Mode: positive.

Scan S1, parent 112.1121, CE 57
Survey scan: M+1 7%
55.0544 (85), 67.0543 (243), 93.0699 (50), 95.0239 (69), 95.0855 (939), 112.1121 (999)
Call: Composition C7H14N+; not identified further. (p = 1.00). Eluted at 5.6 min.
Peak formulas, by exact mass: m/z 55.0544 C4H7+ (C3H7N lost); m/z 67.0543 C5H7+ (C2H7N lost); m/z 95.0855 C7H11+ (NH3 lost); m/z 112.1121 precursor

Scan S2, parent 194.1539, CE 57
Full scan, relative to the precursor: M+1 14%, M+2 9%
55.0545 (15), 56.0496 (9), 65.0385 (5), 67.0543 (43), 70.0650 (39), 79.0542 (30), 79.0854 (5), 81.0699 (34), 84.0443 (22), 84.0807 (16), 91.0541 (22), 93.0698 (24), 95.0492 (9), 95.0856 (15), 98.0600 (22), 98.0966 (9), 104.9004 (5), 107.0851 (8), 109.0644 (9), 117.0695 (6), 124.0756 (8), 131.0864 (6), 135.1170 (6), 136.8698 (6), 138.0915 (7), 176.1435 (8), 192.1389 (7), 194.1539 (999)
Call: Likely formula C12H19NO ([M+H]+, ion C12H20NO+). (p = 0.84). Eluted at 5.6 min.
Possible structures for C12H19NO [M+H]+ (probability): 1-azatricyclo[7.3.1.05,13]tridecan-2-one, O=C1CCC2CCCC3CCCN1C32 15%; 4-methyl-9-azatricyclo[7.3.0.03,5]dodecan-8-one, CC1C2CCC(=O)N3CCCC3CC12 6%; C=CCC1CCCC(=O)N2CCCC12 5%; not listed 74%
Peak formulas, by exact mass: m/z 55.0545 C4H7+ (C8H13NO lost); m/z 56.0496 C3H6N+ (C9H14O lost); m/z 65.0385 C5H5+ (C7H15NO lost); m/z 67.0543 C5H7+ (C7H13NO lost); m/z 70.0650 C4H8N+ (C8H12O lost); m/z 79.0542 C6H7+ (C6H13NO lost); m/z 81.0699 C6H9+ (C6H11NO lost); m/z 84.0443 C4H6NO+ (C8H14 lost); m/z 84.0807 C5H10N+ (C7H10O lost); m/z 91.0541 C7H7+ (C5H13NO lost); m/z 93.0698 C7H9+ (C5H11NO lost); m/z 95.0492 C6H7O+ (C6H13N lost); m/z 95.0856 C7H11+ (C5H9NO lost); m/z 98.0600 C5H8NO+ (C7H12 lost); m/z 98.0966 C6H12N+ (C6H8O lost); m/z 107.0851 C8H11+ (C4H9NO lost); m/z 109.0644 C7H9O+ (C5H11N lost); m/z 117.0695 C9H9+ (C3H11NO lost); m/z 124.0756 C7H10NO+ (C5H10 lost); m/z 131.0864 C10H11+ (C2H9NO lost); m/z 135.1170 C10H15+ (C2H5NO lost); m/z 138.0915 C8H12NO+ (C4H8 lost); m/z 176.1435 C12H18N+ (H2O lost); m/z 194.1539 precursor

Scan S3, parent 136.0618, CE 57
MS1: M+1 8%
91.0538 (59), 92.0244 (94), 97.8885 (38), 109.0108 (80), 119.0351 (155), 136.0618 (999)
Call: Composition C5H6N5+; not identified further. (p = 1.00). Eluted at 5.6 min.
Peak formulas, by exact mass: m/z 92.0244 C4H2N3+ (CH4N2 lost); m/z 119.0351 C5H3N4+ (NH3 lost); m/z 136.0618 precursor

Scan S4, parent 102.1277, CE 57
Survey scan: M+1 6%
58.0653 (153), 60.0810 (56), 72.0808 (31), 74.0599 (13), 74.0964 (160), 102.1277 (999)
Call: Composition C6H16N+; not identified further. Likely class: Organonitrogen compounds. (p = 1.00). Eluted at 5.6 min.
Peak formulas, by exact mass: m/z 58.0653 C3H8N+ (C3H8 lost); m/z 60.0810 C3H10N+ (C3H6 lost); m/z 72.0808 C4H10N+ (C2H6 lost); m/z 74.0964 C4H12N+ (C2H4 lost); m/z 102.1277 precursor

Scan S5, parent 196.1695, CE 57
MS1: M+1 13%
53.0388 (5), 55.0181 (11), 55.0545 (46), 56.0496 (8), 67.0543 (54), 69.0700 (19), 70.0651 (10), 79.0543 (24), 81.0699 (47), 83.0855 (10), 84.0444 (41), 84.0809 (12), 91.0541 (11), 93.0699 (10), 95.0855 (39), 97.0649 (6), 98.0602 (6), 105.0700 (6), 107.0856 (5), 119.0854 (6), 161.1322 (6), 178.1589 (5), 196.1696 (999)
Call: Likely formula C12H21NO ([M+H]+, ion C12H22NO+). (p = 0.74). Eluted at 5.7 min.
Possible structures for C12H21NO [M+H]+ (probability): 5-[(E)-oct-1-enyl]pyrrolidin-2-one, CCCCCCC=CC1CCC(=O)N1 16%; not listed 84%
Peak formulas, by exact mass: m/z 53.0388 C4H5+ (C8H17NO lost); m/z 55.0181 C3H3O+ (C9H19N lost); m/z 55.0545 C4H7+ (C8H15NO lost); m/z 56.0496 C3H6N+ (C9H16O lost); m/z 67.0543 C5H7+ (C7H15NO lost); m/z 69.0700 C5H9+ (C7H13NO lost); m/z 70.0651 C4H8N+ (C8H14O lost); m/z 79.0543 C6H7+ (C6H15NO lost); m/z 81.0699 C6H9+ (C6H13NO lost); m/z 83.0855 C6H11+ (C6H11NO lost); m/z 84.0444 C4H6NO+ (C8H16 lost); m/z 84.0809 C5H10N+ (C7H12O lost); m/z 91.0541 C7H7+ (C5H15NO lost); m/z 93.0699 C7H9+ (C5H13NO lost); m/z 95.0855 C7H11+ (C5H11NO lost); m/z 97.0649 C6H9O+ (C6H13N lost); m/z 98.0602 C5H8NO+ (C7H14 lost); m/z 105.0700 C8H9+ (C4H13NO lost); m/z 107.0856 C8H11+ (C4H11NO lost); m/z 119.0854 C9H11+ (C3H11NO lost); m/z 161.1322 C12H17+ (H2O + NH3 lost); m/z 178.1589 C12H20N+ (H2O lost); m/z 196.1696 precursor

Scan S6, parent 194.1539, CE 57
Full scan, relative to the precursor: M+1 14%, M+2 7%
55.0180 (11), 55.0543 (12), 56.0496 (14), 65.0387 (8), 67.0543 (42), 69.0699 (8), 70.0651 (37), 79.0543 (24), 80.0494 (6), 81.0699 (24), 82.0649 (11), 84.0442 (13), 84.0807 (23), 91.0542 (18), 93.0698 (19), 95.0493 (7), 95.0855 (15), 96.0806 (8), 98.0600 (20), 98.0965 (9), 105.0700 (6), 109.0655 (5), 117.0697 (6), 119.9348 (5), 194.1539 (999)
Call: Likely formula C12H19NO ([M+H]+, ion C12H20NO+). (p = 0.85). Eluted at 5.7 min.
Possible structures for C12H19NO [M+H]+ (probability): 1-azatricyclo[7.3.1.05,13]tridecan-2-one, O=C1CCC2CCCC3CCCN1C32 15%; 4-methyl-9-azatricyclo[7.3.0.03,5]dodecan-8-one, CC1C2CCC(=O)N3CCCC3CC12 6%; C=CCC1CCCC(=O)N2CCCC12 5%; not listed 74%
Peak formulas, by exact mass: m/z 55.0180 C3H3O+ (C9H17N lost); m/z 55.0543 C4H7+ (C8H13NO lost); m/z 56.0496 C3H6N+ (C9H14O lost); m/z 65.0387 C5H5+ (C7H15NO lost); m/z 67.0543 C5H7+ (C7H13NO lost); m/z 69.0699 C5H9+ (C7H11NO lost); m/z 70.0651 C4H8N+ (C8H12O lost); m/z 79.0543 C6H7+ (C6H13NO lost); m/z 80.0494 C5H6N+ (C7H14O lost); m/z 81.0699 C6H9+ (C6H11NO lost); m/z 82.0649 C5H8N+ (C7H12O lost); m/z 84.0442 C4H6NO+ (C8H14 lost); m/z 84.0807 C5H10N+ (C7H10O lost); m/z 91.0542 C7H7+ (C5H13NO lost); m/z 93.0698 C7H9+ (C5H11NO lost); m/z 95.0493 C6H7O+ (C6H13N lost); m/z 95.0855 C7H11+ (C5H9NO lost); m/z 96.0806 C6H10N+ (C6H10O lost); m/z 98.0600 C5H8NO+ (C7H12 lost); m/z 98.0965 C6H12N+ (C6H8O lost); m/z 105.0700 C8H9+ (C4H11NO lost); m/z 109.0655 C7H9O+ (C5H11N lost); m/z 117.0697 C9H9+ (C3H11NO lost); m/z 194.1539 precursor

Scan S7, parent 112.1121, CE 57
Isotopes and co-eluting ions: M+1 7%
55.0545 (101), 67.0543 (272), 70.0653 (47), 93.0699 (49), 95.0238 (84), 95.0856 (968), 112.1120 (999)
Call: Composition C7H14N+; not identified further. (p = 1.00). Eluted at 5.7 min.
Peak formulas, by exact mass: m/z 55.0545 C4H7+ (C3H7N lost); m/z 67.0543 C5H7+ (C2H7N lost); m/z 70.0653 C4H8N+ (C3H6 lost); m/z 95.0856 C7H11+ (NH3 lost); m/z 112.1120 precursor

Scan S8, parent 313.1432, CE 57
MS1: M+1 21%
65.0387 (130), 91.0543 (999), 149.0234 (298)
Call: Composition C19H21O4+; not identified further. Likely class: Benzene and substituted derivatives. (p = 1.00). Eluted at 5.7 min.
Peak formulas, by exact mass: m/z 65.0387 C5H5+; m/z 91.0543 C7H7+; m/z 149.0234 C8H5O3+ (C11H16O lost)

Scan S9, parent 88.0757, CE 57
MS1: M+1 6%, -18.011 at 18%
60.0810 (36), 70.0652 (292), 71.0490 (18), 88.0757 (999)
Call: Likely formula C4H9NO ([M+H]+, ion C4H10NO+). (p = 0.92). Eluted at 5.7 min.
Possible structures for C4H9NO [M+H]+ (probability): 3-aminobutan-2-one, CC(=O)C(C)N 7%; Isobutyramide, CC(C)C(N)=O 5%; not listed 88%
Peak formulas, by exact mass: m/z 60.0810 C3H10N+ (CO lost); m/z 70.0652 C4H8N+ (H2O lost); m/z 71.0490 C4H7O+ (NH3 lost); m/z 88.0757 precursor

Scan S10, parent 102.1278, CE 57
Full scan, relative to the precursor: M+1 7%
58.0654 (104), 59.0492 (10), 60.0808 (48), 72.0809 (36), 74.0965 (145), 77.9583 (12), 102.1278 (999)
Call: Likely formula C6H15N ([M+H]+, ion C6H16N+). Likely class: Organonitrogen compounds. (p = 0.96). Eluted at 5.7 min.
Possible structures for C6H15N [M+H]+ (probability): Triethylamine, CCN(CC)CC 40%; not listed 60%
Peak formulas, by exact mass: m/z 58.0654 C3H8N+ (C3H8 lost); m/z 60.0808 C3H10N+ (C3H6 lost); m/z 72.0809 C4H10N+ (C2H6 lost); m/z 74.0965 C4H12N+ (C2H4 lost); m/z 102.1278 precursor

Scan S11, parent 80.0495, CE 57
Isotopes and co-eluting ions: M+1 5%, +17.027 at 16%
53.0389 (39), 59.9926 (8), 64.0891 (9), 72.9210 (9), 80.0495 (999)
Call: Composition C5H6N+; not identified further. (p = 1.00). Eluted at 5.7 min.
Peak formulas, by exact mass: m/z 53.0389 C4H5+ (HCN lost); m/z 80.0495 precursor

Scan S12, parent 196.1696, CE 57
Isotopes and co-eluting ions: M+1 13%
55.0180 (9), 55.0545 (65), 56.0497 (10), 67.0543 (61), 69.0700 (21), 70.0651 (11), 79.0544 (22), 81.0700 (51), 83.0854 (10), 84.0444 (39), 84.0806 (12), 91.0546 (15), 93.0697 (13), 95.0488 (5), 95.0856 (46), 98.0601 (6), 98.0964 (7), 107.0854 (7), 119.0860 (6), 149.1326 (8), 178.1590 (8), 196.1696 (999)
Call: Likely formula C12H21NO ([M+H]+, ion C12H22NO+). (p = 0.75). Eluted at 5.7 min.
Possible structures for C12H21NO [M+H]+ (probability): 5-[(E)-oct-1-enyl]pyrrolidin-2-one, CCCCCCC=CC1CCC(=O)N1 16%; not listed 84%
Peak formulas, by exact mass: m/z 55.0180 C3H3O+ (C9H19N lost); m/z 55.0545 C4H7+ (C8H15NO lost); m/z 56.0497 C3H6N+ (C9H16O lost); m/z 67.0543 C5H7+ (C7H15NO lost); m/z 69.0700 C5H9+ (C7H13NO lost); m/z 70.0651 C4H8N+ (C8H14O lost); m/z 79.0544 C6H7+ (C6H15NO lost); m/z 81.0700 C6H9+ (C6H13NO lost); m/z 83.0854 C6H11+ (C6H11NO lost); m/z 84.0444 C4H6NO+ (C8H16 lost); m/z 84.0806 C5H10N+ (C7H12O lost); m/z 91.0546 C7H7+ (C5H15NO lost); m/z 93.0697 C7H9+ (C5H13NO lost); m/z 95.0488 C6H7O+ (C6H15N lost); m/z 95.0856 C7H11+ (C5H11NO lost); m/z 98.0601 C5H8NO+ (C7H14 lost); m/z 98.0964 C6H12N+ (C6H10O lost); m/z 107.0854 C8H11+ (C4H11NO lost); m/z 119.0860 C9H11+ (C3H11NO lost); m/z 149.1326 C11H17+ (CH5NO lost); m/z 178.1590 C12H20N+ (H2O lost); m/z 196.1696 precursor

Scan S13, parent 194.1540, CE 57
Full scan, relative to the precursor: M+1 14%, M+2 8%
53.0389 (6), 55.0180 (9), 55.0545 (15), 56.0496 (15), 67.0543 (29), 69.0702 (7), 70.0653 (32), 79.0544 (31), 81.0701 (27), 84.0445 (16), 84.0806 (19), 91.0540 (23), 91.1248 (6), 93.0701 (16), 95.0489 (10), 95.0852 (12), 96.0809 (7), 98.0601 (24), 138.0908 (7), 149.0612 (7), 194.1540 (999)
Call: Likely formula C12H19NO ([M+H]+, ion C12H20NO+). (p = 0.86). Eluted at 5.7 min.
Possible structures for C12H19NO [M+H]+ (probability): 1-azatricyclo[7.3.1.05,13]tridecan-2-one, O=C1CCC2CCCC3CCCN1C32 15%; 4-methyl-9-azatricyclo[7.3.0.03,5]dodecan-8-one, CC1C2CCC(=O)N3CCCC3CC12 6%; C=CCC1CCCC(=O)N2CCCC12 5%; not listed 74%
Peak formulas, by exact mass: m/z 53.0389 C4H5+ (C8H15NO lost); m/z 55.0180 C3H3O+ (C9H17N lost); m/z 55.0545 C4H7+ (C8H13NO lost); m/z 56.0496 C3H6N+ (C9H14O lost); m/z 67.0543 C5H7+ (C7H13NO lost); m/z 69.0702 C5H9+ (C7H11NO lost); m/z 70.0653 C4H8N+ (C8H12O lost); m/z 79.0544 C6H7+ (C6H13NO lost); m/z 81.0701 C6H9+ (C6H11NO lost); m/z 84.0445 C4H6NO+ (C8H14 lost); m/z 84.0806 C5H10N+ (C7H10O lost); m/z 91.0540 C7H7+ (C5H13NO lost); m/z 93.0701 C7H9+ (C5H11NO lost); m/z 95.0489 C6H7O+ (C6H13N lost); m/z 95.0852 C7H11+ (C5H9NO lost); m/z 96.0809 C6H10N+ (C6H10O lost); m/z 98.0601 C5H8NO+ (C7H12 lost); m/z 138.0908 C8H12NO+ (C4H8 lost); m/z 194.1540 precursor

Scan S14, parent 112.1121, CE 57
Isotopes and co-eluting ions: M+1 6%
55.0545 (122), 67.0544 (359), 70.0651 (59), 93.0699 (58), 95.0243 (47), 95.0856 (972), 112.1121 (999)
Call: Composition C7H14N+; not identified further. (p = 1.00). Eluted at 5.7 min.
Peak formulas, by exact mass: m/z 55.0545 C4H7+ (C3H7N lost); m/z 67.0544 C5H7+ (C2H7N lost); m/z 70.0651 C4H8N+ (C3H6 lost); m/z 95.0856 C7H11+ (NH3 lost); m/z 112.1121 precursor

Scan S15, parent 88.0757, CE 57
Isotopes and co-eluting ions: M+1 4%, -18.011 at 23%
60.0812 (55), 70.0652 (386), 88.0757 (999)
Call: Likely formula C4H9NO ([M+H]+, ion C4H10NO+). (p = 0.96). Eluted at 5.8 min.
Possible structures for C4H9NO [M+H]+ (probability): 2-(1-Aziridinyl)ethanol, OCCN1CC1 10%; Isobutyramide, CC(C)C(N)=O 6%; Dimethylacetamide, CC(=O)N(C)C 3%; not listed 81%
Peak formulas, by exact mass: m/z 60.0812 C3H10N+ (CO lost); m/z 70.0652 C4H8N+ (H2O lost); m/z 88.0757 precursor

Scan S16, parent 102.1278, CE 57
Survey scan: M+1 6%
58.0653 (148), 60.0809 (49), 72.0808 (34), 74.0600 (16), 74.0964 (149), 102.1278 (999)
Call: Composition C6H16N+; not identified further. (p = 1.00). Eluted at 5.8 min.
Peak formulas, by exact mass: m/z 58.0653 C3H8N+ (C3H8 lost); m/z 60.0809 C3H10N+ (C3H6 lost); m/z 72.0808 C4H10N+ (C2H6 lost); m/z 74.0964 C4H12N+ (C2H4 lost); m/z 102.1278 precursor

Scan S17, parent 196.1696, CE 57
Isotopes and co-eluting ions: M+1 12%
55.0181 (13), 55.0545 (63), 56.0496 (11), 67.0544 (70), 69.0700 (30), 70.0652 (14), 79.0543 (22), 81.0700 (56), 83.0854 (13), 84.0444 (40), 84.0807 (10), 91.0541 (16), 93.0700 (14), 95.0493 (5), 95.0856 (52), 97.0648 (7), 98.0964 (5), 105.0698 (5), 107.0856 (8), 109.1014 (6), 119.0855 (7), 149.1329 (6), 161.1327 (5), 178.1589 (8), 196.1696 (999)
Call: Likely formula C12H21NO ([M+H]+, ion C12H22NO+). (p = 0.74). Eluted at 5.8 min.
Possible structures for C12H21NO [M+H]+ (probability): 5-[(E)-oct-1-enyl]pyrrolidin-2-one, CCCCCCC=CC1CCC(=O)N1 16%; not listed 84%
Peak formulas, by exact mass: m/z 55.0181 C3H3O+ (C9H19N lost); m/z 55.0545 C4H7+ (C8H15NO lost); m/z 56.0496 C3H6N+ (C9H16O lost); m/z 67.0544 C5H7+ (C7H15NO lost); m/z 69.0700 C5H9+ (C7H13NO lost); m/z 70.0652 C4H8N+ (C8H14O lost); m/z 79.0543 C6H7+ (C6H15NO lost); m/z 81.0700 C6H9+ (C6H13NO lost); m/z 83.0854 C6H11+ (C6H11NO lost); m/z 84.0444 C4H6NO+ (C8H16 lost); m/z 84.0807 C5H10N+ (C7H12O lost); m/z 91.0541 C7H7+ (C5H15NO lost); m/z 93.0700 C7H9+ (C5H13NO lost); m/z 95.0493 C6H7O+ (C6H15N lost); m/z 95.0856 C7H11+ (C5H11NO lost); m/z 97.0648 C6H9O+ (C6H13N lost); m/z 98.0964 C6H12N+ (C6H10O lost); m/z 105.0698 C8H9+ (C4H13NO lost); m/z 107.0856 C8H11+ (C4H11NO lost); m/z 109.1014 C8H13+ (C4H9NO lost); m/z 119.0855 C9H11+ (C3H11NO lost); m/z 149.1329 C11H17+ (CH5NO lost); m/z 161.1327 C12H17+ (H2O + NH3 lost); m/z 178.1589 C12H20N+ (H2O lost); m/z 196.1696 precursor

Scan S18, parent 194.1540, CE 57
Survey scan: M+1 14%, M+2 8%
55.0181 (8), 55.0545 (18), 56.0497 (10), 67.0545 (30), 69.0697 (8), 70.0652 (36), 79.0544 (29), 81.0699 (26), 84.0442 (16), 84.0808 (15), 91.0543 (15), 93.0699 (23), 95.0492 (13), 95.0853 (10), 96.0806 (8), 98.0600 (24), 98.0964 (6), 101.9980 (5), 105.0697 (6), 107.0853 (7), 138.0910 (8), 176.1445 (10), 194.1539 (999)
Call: Likely formula C12H19NO ([M+H]+, ion C12H20NO+). (p = 0.86). Eluted at 5.8 min.
Possible structures for C12H19NO [M+H]+ (probability): 1-azatricyclo[7.3.1.05,13]tridecan-2-one, O=C1CCC2CCCC3CCCN1C32 15%; 4-methyl-9-azatricyclo[7.3.0.03,5]dodecan-8-one, CC1C2CCC(=O)N3CCCC3CC12 6%; C=CCC1CCCC(=O)N2CCCC12 5%; not listed 74%
Peak formulas, by exact mass: m/z 55.0181 C3H3O+ (C9H17N lost); m/z 55.0545 C4H7+ (C8H13NO lost); m/z 56.0497 C3H6N+ (C9H14O lost); m/z 67.0545 C5H7+ (C7H13NO lost); m/z 69.0697 C5H9+ (C7H11NO lost); m/z 70.0652 C4H8N+ (C8H12O lost); m/z 79.0544 C6H7+ (C6H13NO lost); m/z 81.0699 C6H9+ (C6H11NO lost); m/z 84.0442 C4H6NO+ (C8H14 lost); m/z 84.0808 C5H10N+ (C7H10O lost); m/z 91.0543 C7H7+ (C5H13NO lost); m/z 93.0699 C7H9+ (C5H11NO lost); m/z 95.0492 C6H7O+ (C6H13N lost); m/z 95.0853 C7H11+ (C5H9NO lost); m/z 96.0806 C6H10N+ (C6H10O lost); m/z 98.0600 C5H8NO+ (C7H12 lost); m/z 98.0964 C6H12N+ (C6H8O lost); m/z 105.0697 C8H9+ (C4H11NO lost); m/z 107.0853 C8H11+ (C4H9NO lost); m/z 138.0910 C8H12NO+ (C4H8 lost); m/z 194.1539 precursor

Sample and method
Mass spectrometer: Thermo Q Exactive HF hybrid Orbitrap
Sample metadata: run type: blank
Study: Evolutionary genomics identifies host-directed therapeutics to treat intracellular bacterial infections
